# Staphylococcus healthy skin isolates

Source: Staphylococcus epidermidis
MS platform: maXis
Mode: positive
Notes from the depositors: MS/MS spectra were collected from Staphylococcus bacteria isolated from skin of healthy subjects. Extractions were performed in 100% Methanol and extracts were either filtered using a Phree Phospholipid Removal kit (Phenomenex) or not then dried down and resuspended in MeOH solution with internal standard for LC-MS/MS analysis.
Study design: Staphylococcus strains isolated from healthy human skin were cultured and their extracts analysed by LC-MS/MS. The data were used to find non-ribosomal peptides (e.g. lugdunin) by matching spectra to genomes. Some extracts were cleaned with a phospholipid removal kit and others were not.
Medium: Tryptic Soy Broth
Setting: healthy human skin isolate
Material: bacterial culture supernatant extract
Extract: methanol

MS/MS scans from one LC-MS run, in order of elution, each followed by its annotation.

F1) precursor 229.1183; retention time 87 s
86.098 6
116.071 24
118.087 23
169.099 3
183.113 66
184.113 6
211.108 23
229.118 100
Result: The ion is C10H17N2O4+. Class: Carboxylic acids and derivatives.
Annotated peaks: 229.118 precursor; 211.108 C10H15N2O3+ (loss of H2O); 183.113 C9H15N2O2+ (loss of CH2O2); 169.099 C8H13N2O2+ (loss of C2H4O2); 118.087 C5H12NO2+; 116.071 C5H10NO2+; 86.098 C5H12N+

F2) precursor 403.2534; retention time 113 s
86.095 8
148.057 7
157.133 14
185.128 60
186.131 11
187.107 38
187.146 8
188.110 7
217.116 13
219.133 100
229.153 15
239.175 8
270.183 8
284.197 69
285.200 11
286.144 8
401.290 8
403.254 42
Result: Ion C18H35N4O6+, likely [M+H]+ of C18H34N4O6; structure open. Class: Polypeptides.
Annotated peaks: 403.254 precursor; 284.197 C14H26N3O3+; 239.175 C13H23N2O2+; 229.153 C11H21N2O3+; 219.133 C9H19N2O4+; 217.116 C9H17N2O4+; 187.107 C8H15N2O3+; 185.128 C9H17N2O2+; 157.133 C8H17N2O+; 86.095 C5H12N+

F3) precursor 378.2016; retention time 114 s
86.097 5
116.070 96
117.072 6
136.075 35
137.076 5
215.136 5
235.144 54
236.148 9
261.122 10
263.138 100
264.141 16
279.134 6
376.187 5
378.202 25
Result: Ion C19H28N3O5+, likely [M+H]+ of C19H27N3O5; structure open. Class: Carboxylic acids and derivatives.
Annotated peaks: 378.202 precursor; 279.134 C14H19N2O4+ (loss of C5H9NO); 263.138 C14H19N2O3+; 261.122 C14H17N2O3+; 235.144 C13H19N2O2+; 215.136 C10H19N2O3+; 136.075 C8H10NO+; 116.070 C5H10NO2+; 86.097 C5H12N+
Possible structures for C19H27N3O5 [M+H]+ (probability): Val-Tyr-Pro, CC(C)C(N)C(=O)NC(Cc1ccc(O)cc1)C(=O)N1CCCC1C(=O)O, p=13%; Tyr-Val-Pro, CC(C)C(NC(=O)C(N)Cc1ccc(O)cc1)C(=O)N1CCCC1C(=O)O, p=4%; none of these, p=83%

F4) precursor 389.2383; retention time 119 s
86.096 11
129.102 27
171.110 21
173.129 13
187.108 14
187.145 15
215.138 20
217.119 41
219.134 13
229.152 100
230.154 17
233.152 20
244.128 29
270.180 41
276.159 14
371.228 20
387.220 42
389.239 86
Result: Ion C17H33N4O6+, likely [M+H]+ of C17H32N4O6; structure open.
Annotated peaks: 389.239 precursor; 371.228 C17H31N4O5+ (loss of H2O); 276.159 C16H22NO3+; 270.180 C13H24N3O3+; 244.128 C10H18N3O4+; 233.152 C15H21O2+; 229.152 C11H21N2O3+; 219.134 C9H19N2O4+; 217.119 C9H17N2O4+; 215.138 C10H19N2O3+; 187.145 C9H19N2O2+; 187.108 C8H15N2O3+; 173.129 C8H17N2O2+; 129.102 C6H13N2O+; 86.096 C5H12N+
Possible structures for C17H32N4O6 [M+H]+ (probability): CC(N)C(=O)NC(C(=O)NC(C(=O)NC(C(=O)O)C(C)O)C(C)C)C(C)C, p=6%; CC(C)CC(N)C(=O)NCC(=O)NC(C(=O)NC(C(=O)O)C(C)O)C(C)C (in silico), p=4%; none of these, p=90%

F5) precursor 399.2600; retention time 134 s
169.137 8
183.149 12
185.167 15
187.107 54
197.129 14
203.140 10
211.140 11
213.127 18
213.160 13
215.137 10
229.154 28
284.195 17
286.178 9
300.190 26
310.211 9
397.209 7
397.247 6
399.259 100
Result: Ion C19H35N4O5+, likely [M+H]+ of C19H34N4O5; structure open.
Annotated peaks: 399.259 precursor; 310.211 C16H28N3O3+ (loss of C3H7NO2); 300.190 C14H26N3O4+ (loss of C5H9NO); 284.195 C14H26N3O3+; 229.154 C11H21N2O3+; 215.137 C10H19N2O3+; 213.160 C11H21N2O2+; 213.127 C15H17O+; 211.140 C6H19N4O4+; 203.140 C9H19N2O3+; 197.129 C10H17N2O2+; 187.107 C8H15N2O3+; 183.149 C10H19N2O+

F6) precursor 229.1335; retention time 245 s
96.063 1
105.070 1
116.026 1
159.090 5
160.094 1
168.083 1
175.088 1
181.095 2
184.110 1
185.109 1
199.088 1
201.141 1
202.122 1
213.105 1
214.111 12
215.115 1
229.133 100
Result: Ion C14H17N2O+, likely [M+H]+ of C14H16N2O; structure open.
Annotated peaks: 229.133 precursor; 202.122 C13H16NO+ (loss of HCN); 201.141 C13H17N2+ (loss of CO); 199.088 C12H11N2O+ (loss of C2H6); 185.109 C12H13N2+ (loss of C2H4O); 184.110 C13H14N+ (loss of CH3NO); 175.088 C10H11N2O+ (loss of C4H6); 159.090 C10H11N2+ (loss of C4H6O); 105.070 C8H9+
Possible structures for C14H16N2O [M+H]+ (probability): 7-methoxy-1,2,3,4-tetrahydroacridin-9-amine, COc1ccc2nc3c(c(N)c2c1)CCCC3, p=18%; none of these, p=82%

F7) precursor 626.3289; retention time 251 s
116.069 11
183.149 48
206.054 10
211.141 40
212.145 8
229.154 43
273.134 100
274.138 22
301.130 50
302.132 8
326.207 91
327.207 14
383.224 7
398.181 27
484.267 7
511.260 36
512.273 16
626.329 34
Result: Ion C31H44N7O7+, likely [M+H]+ of C31H43N7O7; structure open.
Annotated peaks: 626.329 precursor; 229.154 C11H21N2O3+; 183.149 C10H19N2O+

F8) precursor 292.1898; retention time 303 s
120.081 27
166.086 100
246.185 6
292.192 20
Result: Formula C17H25NO3, ion [M+H]+. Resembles Phe-C8:0 (CCCCCCCC(=O)NC(Cc1ccccc1)C(=O)O) but not peak for peak; possibly an isomer.
Annotated peaks: 292.192 precursor; 246.185 C16H24NO+ (loss of CH2O2); 166.086 C9H12NO2+; 120.081 C8H10N+

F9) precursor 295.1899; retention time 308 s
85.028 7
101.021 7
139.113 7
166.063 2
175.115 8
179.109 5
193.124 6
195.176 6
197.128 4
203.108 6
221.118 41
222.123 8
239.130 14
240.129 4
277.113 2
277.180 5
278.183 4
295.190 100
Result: Ion C17H27O4+, likely [M+H]+ of C17H26O4; structure open.
Annotated peaks: 295.190 precursor; 277.180 C17H25O3+ (loss of H2O); 239.130 C13H19O4+ (loss of C4H8); 221.118 C13H17O3+ (loss of C4H10O); 195.176 C13H23O+; 193.124 C12H17O2+; 139.113 C9H15O+; 85.028 C4H5O2+

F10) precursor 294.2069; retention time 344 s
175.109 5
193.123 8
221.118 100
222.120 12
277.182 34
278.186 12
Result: The ion is C17H28NO3+.
Annotated peaks: 277.182 C17H25O3+ (loss of NH3); 221.118 C13H17O3+ (loss of C4H11N); 193.123 C12H17O2+

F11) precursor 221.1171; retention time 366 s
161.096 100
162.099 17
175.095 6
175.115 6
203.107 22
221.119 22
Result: The ion is C13H17O3+.
Annotated peaks: 221.119 precursor; 203.107 C13H15O2+ (loss of H2O); 161.096 C11H13O+ (loss of C2H4O2)
